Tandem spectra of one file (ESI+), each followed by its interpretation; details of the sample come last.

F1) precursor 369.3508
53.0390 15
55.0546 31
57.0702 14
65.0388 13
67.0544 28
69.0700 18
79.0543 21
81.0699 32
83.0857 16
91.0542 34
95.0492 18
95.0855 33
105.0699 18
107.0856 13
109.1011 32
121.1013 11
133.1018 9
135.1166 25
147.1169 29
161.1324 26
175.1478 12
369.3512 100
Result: Ion formula C27H45+; adduct and structure open. (p = 0.94). RT = 831 s.
Peak assignments: 53.0390: C4H5+ | 55.0546: C4H7+ | 57.0702: C4H9+ | 65.0388: C5H5+ | 67.0544: C5H7+ | 69.0700: C5H9+ | 79.0543: C6H7+ | 81.0699: C6H9+ | 83.0857: C6H11+ | 91.0542: C7H7+ | 95.0855: C7H11+ | 105.0699: C8H9+ | 107.0856: C8H11+ | 109.1011: C8H13+ | 121.1013: C9H13+ | 133.1018: C10H13+ | 135.1166: C10H15+ | 147.1169: C11H15+ | 161.1324: C12H17+ | 175.1478: C13H19+ (loss of C14H26) | 369.3512: C27H45+ precursor

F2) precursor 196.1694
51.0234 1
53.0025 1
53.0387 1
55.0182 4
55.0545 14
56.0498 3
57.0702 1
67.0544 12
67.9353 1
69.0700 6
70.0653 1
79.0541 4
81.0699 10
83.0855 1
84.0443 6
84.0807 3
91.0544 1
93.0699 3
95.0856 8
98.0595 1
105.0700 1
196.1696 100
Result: Ion C12H22NO+, likely [M+H]+ of C12H21NO; structure open. (p = 0.75). RT = 838 s.
Peak assignments: 51.0234: C4H3+ (loss of C8H19NO) | 53.0025: C3HO+ (loss of C9H21N) | 53.0387: C4H5+ (loss of C8H17NO) | 55.0182: C3H3O+ (loss of C9H19N) | 55.0545: C4H7+ (loss of C8H15NO) | 56.0498: C3H6N+ (loss of C9H16O) | 57.0702: C4H9+ (loss of C8H13NO) | 67.0544: C5H7+ (loss of C7H15NO) | 69.0700: C5H9+ (loss of C7H13NO) | 70.0653: C4H8N+ (loss of C8H14O) | 79.0541: C6H7+ (loss of C6H15NO) | 81.0699: C6H9+ (loss of C6H13NO) | 83.0855: C6H11+ (loss of C6H11NO) | 84.0443: C4H6NO+ (loss of C8H16) | 84.0807: C5H10N+ (loss of C7H12O) | 91.0544: C7H7+ (loss of C5H15NO) | 93.0699: C7H9+ (loss of C5H13NO) | 95.0856: C7H11+ (loss of C5H11NO) | 98.0595: C5H8NO+ (loss of C7H14) | 105.0700: C8H9+ (loss of C4H13NO) | 196.1696: C12H22NO+ precursor
Chance of each structure for C12H21NO [M+H]+: 17% 5-[(E)-oct-1-enyl]pyrrolidin-2-one, CCCCCCC=CC1CCC(=O)N1 | 83% none of these

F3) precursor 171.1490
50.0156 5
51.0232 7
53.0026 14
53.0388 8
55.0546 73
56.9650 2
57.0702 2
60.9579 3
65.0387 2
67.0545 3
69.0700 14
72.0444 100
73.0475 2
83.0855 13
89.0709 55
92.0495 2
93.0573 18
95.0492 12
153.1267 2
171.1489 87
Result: Ion formula C9H19N2O+; adduct and structure open. Possibly formed in the source. (p = 1.00). RT = 834 s.
Peak assignments: 51.0232: C4H3+ (loss of C5H16N2O) | 53.0026: C3HO+ (loss of C6H18N2) | 53.0388: C4H5+ (loss of C5H14N2O) | 55.0546: C4H7+ (loss of C5H12N2O) | 69.0700: C5H9+ (loss of C4H10N2O) | 72.0444: C3H6NO+ (loss of C6H13N) | 83.0855: C6H11+ (loss of C3H8N2O) | 89.0709: C3H9N2O+ (loss of C6H10) | 93.0573: C6H7N+• | 171.1489: C9H19N2O+ precursor

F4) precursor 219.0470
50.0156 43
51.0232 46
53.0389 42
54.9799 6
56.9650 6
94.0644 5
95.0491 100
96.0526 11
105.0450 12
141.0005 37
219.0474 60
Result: [M+H]+ of C12H10O2S: Diphenylsulfone, O=S(=O)(c1ccccc1)c1ccccc1. (p = 0.93). RT = 835 s.
Peak assignments: 50.0156: C4H2+• | 51.0232: C4H3+ (loss of C8H8O2S) | 53.0389: C4H5+ (loss of C8H6O2S) | 95.0491: C6H7O+ (loss of C6H4OS) | 141.0005: C6H5O2S+ from *S(=O)(=O)c1ccccc1 | 219.0474: C12H11O2S+ precursor
Chance of each structure for C12H10O2S [M+H]+: 93% Diphenylsulfone, O=S(=O)(c1ccccc1)c1ccccc1 | 7% none of these

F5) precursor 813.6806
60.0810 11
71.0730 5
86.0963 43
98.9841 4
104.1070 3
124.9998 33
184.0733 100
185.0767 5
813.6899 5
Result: Fragments are those of a sphingomyelin. Mass fits SM 42:2;O2, C47H93N2O6P, as [M+H]+. RT = 851 s.
Peak assignments: 60.0810: C3H10N+ | 86.0963: C5H12N+ | 98.9841: H4O4P+ | 124.9998: C2H6O4P+ | 184.0733: C5H15NO4P+ | 813.6899: C47H94N2O6P+ precursor

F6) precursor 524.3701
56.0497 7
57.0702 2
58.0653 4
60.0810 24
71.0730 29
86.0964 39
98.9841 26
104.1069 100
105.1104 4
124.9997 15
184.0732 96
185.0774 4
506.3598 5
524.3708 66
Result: lysophosphatidylcholine; LPC 18:0; C26H54NO7P; [M+H]+. RT = 847 s.
Peak assignments: 56.0497: C3H6N+ | 58.0653: C3H8N+ | 60.0810: C3H10N+ | 86.0964: C5H12N+ | 98.9841: H4O4P+ | 104.1069: C5H14NO+ | 124.9997: C2H6O4P+ | 184.0732: C5H15NO4P+ | 506.3598: C26H53NO6P+ (loss of H2O) | 524.3708: C26H55NO7P+ precursor

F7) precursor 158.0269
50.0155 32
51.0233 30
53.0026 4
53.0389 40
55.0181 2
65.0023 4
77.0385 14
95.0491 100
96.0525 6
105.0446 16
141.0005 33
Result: [M+H]+, C6H7NO2S, NS(=O)(=O)c1ccccc1, Benzenesulfonamide [level 2]. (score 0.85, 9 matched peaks). RT = 830 s.
Peak assignments: 50.0155: C4H2+• | 51.0233: C4H3+ (loss of C2H5NO2S) | 53.0389: C4H5+ (loss of C2H3NO2S) | 55.0181: C3H3O+ (loss of C3H5NOS) | 65.0023: C4HO+ (loss of C2H7NOS) | 77.0385: C6H5+ phenyl | 95.0491: C6H7O+ (loss of HNOS)

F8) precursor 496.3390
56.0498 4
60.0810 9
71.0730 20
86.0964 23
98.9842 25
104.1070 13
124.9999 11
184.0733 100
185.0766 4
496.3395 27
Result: LPC 16:0, C24H50NO7P, [M+H]+; lysophosphatidylcholine by its class-specific fragments. RT = 839 s.
Peak assignments: 56.0498: C3H6N+ | 60.0810: C3H10N+ | 86.0964: C5H12N+ | 98.9842: H4O4P+ | 104.1070: C5H14NO+ | 124.9999: C2H6O4P+ | 184.0733: C5H15NO4P+ | 496.3395: C24H51NO7P+ precursor

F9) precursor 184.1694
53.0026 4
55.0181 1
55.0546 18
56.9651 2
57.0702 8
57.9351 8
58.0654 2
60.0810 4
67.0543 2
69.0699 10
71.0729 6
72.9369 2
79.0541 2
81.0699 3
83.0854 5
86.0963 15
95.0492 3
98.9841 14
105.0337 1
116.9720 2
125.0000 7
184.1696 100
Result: Ion formula C11H22NO+; adduct and structure open. (p = 0.99). RT = 846 s.
Peak assignments: 53.0026: C3HO+ (loss of C8H21N) | 55.0181: C3H3O+ (loss of C8H19N) | 55.0546: C4H7+ (loss of C7H15NO) | 57.0702: C4H9+ (loss of C7H13NO) | 58.0654: C3H8N+ (loss of C8H14O) | 60.0810: C3H10N+ (loss of C8H12O) | 67.0543: C5H7+ (loss of C6H15NO) | 69.0699: C5H9+ (loss of C6H13NO) | 79.0541: C6H7+ (loss of C5H15NO) | 81.0699: C6H9+ (loss of C5H13NO) | 83.0854: C6H11+ (loss of C5H11NO) | 86.0963: C5H12N+ (loss of C6H10O) | 95.0492: C6H7O+ (loss of C5H15N) | 184.1696: C11H22NO+ precursor

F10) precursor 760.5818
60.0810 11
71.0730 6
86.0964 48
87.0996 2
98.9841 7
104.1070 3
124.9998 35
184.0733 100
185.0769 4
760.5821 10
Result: Level 3: PC 34:1 | C42H82NO8P | [M+H]+. Only the total of carbons and double bonds is known. RT = 834 s.
Peak assignments: 60.0810: C3H10N+ | 86.0964: C5H12N+ | 98.9841: H4O4P+ | 124.9998: C2H6O4P+ | 184.0733: C5H15NO4P+ | 760.5821: C42H83NO8P+ precursor

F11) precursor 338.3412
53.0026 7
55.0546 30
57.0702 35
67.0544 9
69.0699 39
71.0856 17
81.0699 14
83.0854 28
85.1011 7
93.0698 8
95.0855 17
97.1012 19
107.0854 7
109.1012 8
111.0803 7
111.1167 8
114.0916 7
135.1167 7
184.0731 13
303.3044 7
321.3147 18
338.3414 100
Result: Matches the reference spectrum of FA 22:1 amide: C22H43NO, ion [M+H]+. RT = 835 s.
Peak assignments: 55.0546: C4H7+ | 57.0702: C4H9+ | 67.0544: C5H7+ | 69.0699: C5H9+ | 71.0856: C5H11+ | 81.0699: C6H9+ | 83.0854: C6H11+ | 85.1011: C6H13+ | 93.0698: C7H9+ | 95.0855: C7H11+ | 97.1012: C7H13+ | 107.0854: C8H11+ | 109.1012: C8H13+ | 111.0803: C7H11O+ | 111.1167: C8H15+ | 114.0916: C6H12NO+ | 135.1167: C10H15+ | 303.3044: C22H39+ (loss of H2O + NH3) | 321.3147: C22H41O+ (loss of NH3) | 338.3414: C22H44NO+ precursor

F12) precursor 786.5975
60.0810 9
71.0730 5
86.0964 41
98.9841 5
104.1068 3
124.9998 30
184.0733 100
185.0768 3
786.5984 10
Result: phosphatidylcholine; PC 36:2; C44H84NO8P; [M+H]+. RT = 844 s.
Peak assignments: 60.0810: C3H10N+ | 86.0964: C5H12N+ | 98.9841: H4O4P+ | 124.9998: C2H6O4P+ | 184.0733: C5H15NO4P+ | 786.5984: C44H85NO8P+ precursor

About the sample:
Source: Homo sapiens
Instrument: Q Exactive
Clinical group: first episode psychosis
Material: plasma
Dataset: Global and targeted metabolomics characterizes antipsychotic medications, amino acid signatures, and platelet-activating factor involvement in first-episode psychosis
